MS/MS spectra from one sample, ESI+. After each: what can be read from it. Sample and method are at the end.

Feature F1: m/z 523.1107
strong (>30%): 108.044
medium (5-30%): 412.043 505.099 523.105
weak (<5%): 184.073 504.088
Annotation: The ion is best explained as C19H17F2N8O8+. Retention time: 2.8 min.
Peak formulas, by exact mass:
  m/z 108.044 C6H6NO+
  m/z 505.099 C19H15F2N8O7+ (H2O lost)
  m/z 523.105 precursor

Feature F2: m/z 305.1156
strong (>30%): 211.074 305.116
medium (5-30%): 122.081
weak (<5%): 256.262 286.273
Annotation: The ion is C20H17O3+. Estimated probability 1.00. Retention time: 9.9 min.
Peak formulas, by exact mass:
  m/z 211.074 C14H11O2+ (C6H6O lost)
  m/z 305.116 precursor

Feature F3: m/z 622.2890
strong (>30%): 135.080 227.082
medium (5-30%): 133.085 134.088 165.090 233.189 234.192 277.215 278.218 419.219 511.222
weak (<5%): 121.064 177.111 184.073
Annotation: Likely formula C36H41ClO6 ([M+NH4]+, ion C36H45ClNO6+). Likely class: Benzene and substituted derivatives. Estimated probability 0.91. Retention time: 13.5 min.
Possible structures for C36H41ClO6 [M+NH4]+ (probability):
  CC(C)(c1ccc(O)cc1)c1ccc(OCC(O)COc2ccc(C(C)(C)c3ccc(OCC(O)CCl)cc3)cc2)cc1 (in silico) (0.23)
  other (0.77)
Peak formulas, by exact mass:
  m/z 121.064 C8H9O+
  m/z 135.080 C9H11O+
  m/z 165.090 C10H13O2+
  m/z 184.073 C6H15ClNO3+
  m/z 227.082 C12H16ClO2+
  m/z 233.189 C16H25O+
  m/z 277.215 C18H29O2+
  m/z 419.219 C27H31O4+
  m/z 511.222 C30H36ClO5+ (C6H9NO lost)

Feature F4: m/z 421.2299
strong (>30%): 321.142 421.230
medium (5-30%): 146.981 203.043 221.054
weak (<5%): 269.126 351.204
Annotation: Likely formula C18H39O7P ([M+Na]+, ion C18H39NaO7P+). Likely class: Organic phosphoric acids and derivatives. Estimated probability 1.00. Retention time: 14.1 min.
Possible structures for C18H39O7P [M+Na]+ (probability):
  Tri(butoxyethyl)phosphate, CCCCOCCOP(=O)(OCCOCCCC)OCCOCCCC (0.17)
  other (0.83)
Peak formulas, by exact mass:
  m/z 146.981 C2H5NaO4P+
  m/z 203.043 C6H13NaO4P+
  m/z 221.054 C6H15NaO5P+
  m/z 321.142 C12H27NaO6P+ (C6H12O lost)
  m/z 421.230 precursor

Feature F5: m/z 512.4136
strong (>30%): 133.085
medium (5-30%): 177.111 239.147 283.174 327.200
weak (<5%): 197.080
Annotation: Likely formula C26H54O8 ([M+NH4]+, ion C26H58NO8+). Likely class: Organooxygen compounds. Estimated probability 0.96. Retention time: 16.6 min.
Possible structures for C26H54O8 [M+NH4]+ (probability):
  Dodecylheptaglycol, CCCCCCCCCCCCOCCOCCOCCOCCOCCOCCOCCO (0.34)
  CCCCCCCCCCC(C)OCCOCCOCCOCCOCCOCCOCCO (in silico) (0.04)
  CCCCCCCC(CCCC)OCCOCCOCCOCCOCCOCCOCCO (0.04)
  other (0.58)
Peak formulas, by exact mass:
  m/z 133.085 C6H13O3+
  m/z 177.111 C8H17O4+
  m/z 197.080 C10H13O4+
  m/z 239.147 C10H23O6+
  m/z 283.174 C12H27O7+
  m/z 327.200 C14H31O8+ (C12H27N lost)

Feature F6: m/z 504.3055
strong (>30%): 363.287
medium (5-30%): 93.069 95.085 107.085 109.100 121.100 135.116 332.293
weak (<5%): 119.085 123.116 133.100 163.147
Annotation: lysophosphatidylethanolamine; LPE 20:3; C25H46NO7P; [M+H]+. Double-bond position and branching are not determined. Retention time: 16.9 min.
Peak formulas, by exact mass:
  m/z 93.069 C7H9+
  m/z 95.085 C7H11+
  m/z 107.085 C8H11+
  m/z 109.100 C8H13+
  m/z 119.085 C9H11+
  m/z 121.100 C9H13+
  m/z 123.116 C9H15+
  m/z 133.100 C10H13+
  m/z 135.116 C10H15+
  m/z 163.147 C12H19+
  m/z 332.293 C22H38NO+ (C3H9O6P lost)
  m/z 363.287 C23H39O3+ (C2H8NO4P lost)

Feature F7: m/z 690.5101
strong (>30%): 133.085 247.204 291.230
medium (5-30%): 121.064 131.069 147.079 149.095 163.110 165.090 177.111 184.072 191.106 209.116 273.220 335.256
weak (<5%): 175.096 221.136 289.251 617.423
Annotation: Likely formula C37H68O10 ([M+NH4]+, ion C37H72NO10+). Likely class: Phenol ethers. Estimated probability 0.98. Retention time: 18.8 min.
Possible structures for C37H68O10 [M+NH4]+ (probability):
  CCCCCCCCCc1ccc(OCCOCCOCCOCCOCCOCCOCCOCCOCCOCCCC)cc1 (0.13)
  CCCCCCCCCc1ccc(OCCOCCOCCOCCOCCOCCOCCOCCOCCOC(C)(C)C)cc1 (in silico) (0.07)
  other (0.80)
Peak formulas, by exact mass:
  m/z 121.064 C8H9O+
  m/z 131.069 C6H11O3+
  m/z 147.079 C10H11O+
  m/z 149.095 C10H13O+
  m/z 163.110 C11H15O+
  m/z 165.090 C10H13O2+
  m/z 175.096 C8H15O4+
  m/z 184.072 C9H12O4+•
  m/z 191.106 C12H15O2+
  m/z 209.116 C12H17O3+
  m/z 247.204 C17H27O+
  m/z 273.220 C19H29O+
  m/z 289.251 C20H33O+
  m/z 291.230 C19H31O2+
  m/z 335.256 C21H35O3+
  m/z 617.423 C33H61O10+ (C4H11N lost)

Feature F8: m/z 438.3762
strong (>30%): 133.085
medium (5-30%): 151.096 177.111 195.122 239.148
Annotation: Likely formula C23H48O6 ([M+NH4]+, ion C23H52NO6+). Likely class: Organooxygen compounds. Estimated probability 0.91. Retention time: 18.9 min.
Possible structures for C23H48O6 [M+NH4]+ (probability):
  2-[2-[2-[2-(2-tridecoxyethoxy)ethoxy]ethoxy]ethoxy]ethanol, CCCCCCCCCCCCCOCCOCCOCCOCCOCCO (0.13)
  CCCCCCCCCCCC(C)OCCOCCOCCOCCOCCO (in silico) (0.12)
  other (0.75)
Peak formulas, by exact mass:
  m/z 151.096 C6H15O4+
  m/z 195.122 C8H19O5+
  m/z 239.148 C10H23O6+ (C13H29N lost)

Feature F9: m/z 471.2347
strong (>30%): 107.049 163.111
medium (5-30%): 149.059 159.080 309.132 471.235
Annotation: The ion is C27H35O7+. Estimated probability 0.97. Retention time: 19.4 min.
Peak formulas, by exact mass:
  m/z 107.049 C7H7O+
  m/z 149.059 C9H9O2+
  m/z 159.080 C11H11O+
  m/z 163.111 C11H15O+
  m/z 309.132 C16H21O6+ (C11H14O lost)
  m/z 471.235 precursor

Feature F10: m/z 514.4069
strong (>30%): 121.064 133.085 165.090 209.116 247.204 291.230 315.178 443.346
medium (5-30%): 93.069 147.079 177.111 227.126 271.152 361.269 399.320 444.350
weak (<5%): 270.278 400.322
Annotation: Likely formula C29H52O6 ([M+NH4]+, ion C29H56NO6+). Estimated probability 0.97. Retention time: 20.9 min.
Peak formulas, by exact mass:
  m/z 93.069 C7H9+
  m/z 121.064 C8H9O+
  m/z 147.079 C10H11O+
  m/z 165.090 C10H13O2+
  m/z 209.116 C12H17O3+
  m/z 227.126 C12H19O4+
  m/z 247.204 C17H27O+
  m/z 270.278 C17H36NO+
  m/z 271.152 C14H23O5+
  m/z 315.178 C16H27O6+ (C13H29N lost)

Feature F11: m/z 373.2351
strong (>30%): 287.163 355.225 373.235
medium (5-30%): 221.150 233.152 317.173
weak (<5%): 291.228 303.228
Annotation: The ion is C23H33O4+. Estimated probability 0.99. Retention time: 22.0 min.
Peak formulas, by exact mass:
  m/z 233.152 C15H21O2+ (C8H12O2 lost)
  m/z 287.163 C18H23O3+ (C5H10O lost)
  m/z 317.173 C19H25O4+ (C4H8 lost)
  m/z 355.225 C23H31O3+ (H2O lost)
  m/z 373.235 precursor

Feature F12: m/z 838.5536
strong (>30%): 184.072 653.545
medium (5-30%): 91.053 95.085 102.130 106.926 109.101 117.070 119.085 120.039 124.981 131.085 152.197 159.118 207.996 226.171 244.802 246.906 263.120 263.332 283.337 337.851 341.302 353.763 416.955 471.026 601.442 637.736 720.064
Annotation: Fragments are those of a phosphatidylserine. Mass fits PS 40:5, C46H80NO10P, as [M+H]+. Retention time: 23.7 min.
Peak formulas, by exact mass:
  m/z 91.053 C7H7+
  m/z 95.085 C7H11+
  m/z 109.101 C8H13+
  m/z 117.070 C9H9+
  m/z 119.085 C9H11+
  m/z 131.085 C10H11+
  m/z 341.302 C21H41O3+

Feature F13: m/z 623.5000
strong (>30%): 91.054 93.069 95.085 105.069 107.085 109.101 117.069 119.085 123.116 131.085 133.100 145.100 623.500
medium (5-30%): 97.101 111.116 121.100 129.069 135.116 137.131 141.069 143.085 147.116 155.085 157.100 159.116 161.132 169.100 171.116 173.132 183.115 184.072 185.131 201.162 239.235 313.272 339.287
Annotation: Likely formula C41H68O5 ([M+H-H2O]+, ion C41H67O4+). Likely class: Glycerolipids. Estimated probability 0.96. Retention time: 24.0 min.
Peak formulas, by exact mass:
  m/z 91.054 C7H7+
  m/z 93.069 C7H9+
  m/z 95.085 C7H11+
  m/z 97.101 C7H13+
  m/z 105.069 C8H9+
  m/z 107.085 C8H11+
  m/z 109.101 C8H13+
  m/z 111.116 C8H15+
  m/z 117.069 C9H9+
  m/z 119.085 C9H11+
  m/z 121.100 C9H13+
  m/z 123.116 C9H15+
  m/z 129.069 C10H9+
  m/z 131.085 C10H11+
  m/z 133.100 C10H13+
  m/z 135.116 C10H15+
  m/z 137.131 C10H17+
  m/z 141.069 C11H9+
  m/z 143.085 C11H11+
  m/z 145.100 C11H13+
  m/z 147.116 C11H15+
  m/z 155.085 C12H11+
  m/z 157.100 C12H13+
  m/z 159.116 C12H15+
  m/z 161.132 C12H17+
  m/z 169.100 C13H13+
  m/z 171.116 C13H15+
  m/z 173.132 C13H17+
  m/z 183.115 C14H15+
  m/z 185.131 C14H17+
  m/z 201.162 C15H21+
  m/z 239.235 C16H31O+
  m/z 313.272 C19H37O3+
  m/z 339.287 C21H39O3+
  m/z 623.500 precursor

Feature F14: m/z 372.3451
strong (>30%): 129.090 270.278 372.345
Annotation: Best ion formula, uncertain: C22H46NO3+. Estimated probability 0.88. Retention time: 25.9 min.
Peak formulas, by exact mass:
  m/z 129.090 C7H13O2+
  m/z 270.278 C17H36NO+ (C5H10O2 lost)
  m/z 372.345 precursor

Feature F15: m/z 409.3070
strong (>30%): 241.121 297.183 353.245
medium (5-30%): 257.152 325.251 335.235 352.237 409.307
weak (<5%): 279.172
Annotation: Likely formula C28H40O2 ([M+H]+, ion C28H41O2+). Estimated probability 0.86. Retention time: 26.1 min.
Possible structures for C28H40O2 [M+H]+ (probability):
  CC(C)(C)C1=CC(=C2C=C(C(C)(C)C)C(=O)C(C(C)(C)C)=C2)C=C(C(C)(C)C)C1=O (0.37)
  CCC(C)C1=CC(=C2C=C(C(C)CC)C(=O)C(C(C)CC)=C2)C=C(C(C)CC)C1=O (0.08)
  CCCCC1=CC(=C2C=C(CCCC)C(=O)C(CCCC)=C2)C=C(CCCC)C1=O (0.04)
  CC(C)(C)C1=CC(=C2C=C(C(C)(C)C)C=C(C(C)(C)C)C2=O)C(=O)C(C(C)(C)C)=C1 (0.03)
  other (0.48)
Peak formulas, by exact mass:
  m/z 241.121 C16H17O2+ (C12H24 lost)
  m/z 257.152 C17H21O2+ (C11H20 lost)
  m/z 279.172 C20H23O+ (C8H18O lost)
  m/z 297.183 C20H25O2+ (C8H16 lost)
  m/z 325.251 C23H33O+ (C5H8O lost)
  m/z 335.235 C24H31O+ (C4H10O lost)
  m/z 353.245 C24H33O2+ (C4H8 lost)
  m/z 409.307 precursor

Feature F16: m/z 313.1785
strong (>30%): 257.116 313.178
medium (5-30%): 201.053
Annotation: Likely formula C20H24O3 ([M+H]+, ion C20H25O3+). Estimated probability 0.97. Retention time: 26.2 min.
Possible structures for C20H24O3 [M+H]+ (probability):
  7-hydroxy-2-methyl-6,8-bis(3-methylbut-2-enyl)chromen-4-one, CC(C)=CCc1cc2c(=O)cc(C)oc2c(CC=C(C)C)c1O (0.20)
  CC(C)=CCc1cc2c(=O)c(C)coc2c(CC=C(C)C)c1O (in silico) (0.05)
  other (0.75)
Peak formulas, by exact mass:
  m/z 201.053 C12H9O3+ (C8H16 lost)
  m/z 257.116 C16H17O3+ (C4H8 lost)
  m/z 313.178 precursor

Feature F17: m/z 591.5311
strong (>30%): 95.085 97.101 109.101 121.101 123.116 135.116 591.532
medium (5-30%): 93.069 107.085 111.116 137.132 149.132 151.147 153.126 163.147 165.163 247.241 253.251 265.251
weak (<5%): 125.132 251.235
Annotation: The ion is C38H71O4+. Likely class: Glycerolipids. Estimated probability 1.00. Retention time: 27.1 min.
Peak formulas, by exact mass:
  m/z 93.069 C7H9+
  m/z 95.085 C7H11+
  m/z 97.101 C7H13+
  m/z 107.085 C8H11+
  m/z 109.101 C8H13+
  m/z 111.116 C8H15+
  m/z 121.101 C9H13+
  m/z 123.116 C9H15+
  m/z 125.132 C9H17+
  m/z 135.116 C10H15+
  m/z 137.132 C10H17+
  m/z 149.132 C11H17+
  m/z 151.147 C11H19+
  m/z 153.126 C10H17O+
  m/z 163.147 C12H19+
  m/z 165.163 C12H21+
  m/z 247.241 C18H31+
  m/z 251.235 C17H31O+
  m/z 253.251 C17H33O+
  m/z 265.251 C18H33O+
  m/z 591.532 precursor

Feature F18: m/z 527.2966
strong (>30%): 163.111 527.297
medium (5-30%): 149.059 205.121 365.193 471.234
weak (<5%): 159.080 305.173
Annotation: Best ion formula, uncertain: C31H43O7+. Estimated probability 0.90. Retention time: 27.7 min.
Peak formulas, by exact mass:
  m/z 149.059 C9H9O2+
  m/z 159.080 C11H11O+
  m/z 163.111 C11H15O+
  m/z 205.121 C13H17O2+
  m/z 305.173 C18H25O4+
  m/z 365.193 C20H29O6+ (C11H14O lost)
  m/z 471.234 C27H35O7+ (C4H8 lost)
  m/z 527.297 precursor

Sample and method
Source: Homo sapiens
MS platform: LTQ Orbitrap Velos
Preparation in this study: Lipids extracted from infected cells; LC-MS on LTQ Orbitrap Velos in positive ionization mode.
Treatment: mock infection
Time: 36 h post-infection
Material: cells
Strain: 2B4
Dose: MOI 5
Method: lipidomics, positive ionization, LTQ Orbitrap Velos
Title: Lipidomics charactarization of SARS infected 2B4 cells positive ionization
